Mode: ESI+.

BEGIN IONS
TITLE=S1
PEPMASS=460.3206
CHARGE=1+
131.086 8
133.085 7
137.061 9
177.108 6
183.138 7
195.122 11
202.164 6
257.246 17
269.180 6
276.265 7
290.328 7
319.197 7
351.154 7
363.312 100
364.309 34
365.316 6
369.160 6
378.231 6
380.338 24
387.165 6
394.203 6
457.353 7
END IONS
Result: Composition C22H47NNaO7+; not identified further. Another ion of the same compound would help confirm this. (p = 0.92). It comes off at 6.3 min.
Peaks:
  363.312 C20H43O5+ loss of C2H4NNaO2
  257.246 C16H33O2+
  195.122 C8H19O5+
  183.138 C11H19O2+
  133.085 C6H13O3+
  131.086 C10H11+

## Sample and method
Sample origin: Homo sapiens
Instrument: maXis
Material: skin swab
Title: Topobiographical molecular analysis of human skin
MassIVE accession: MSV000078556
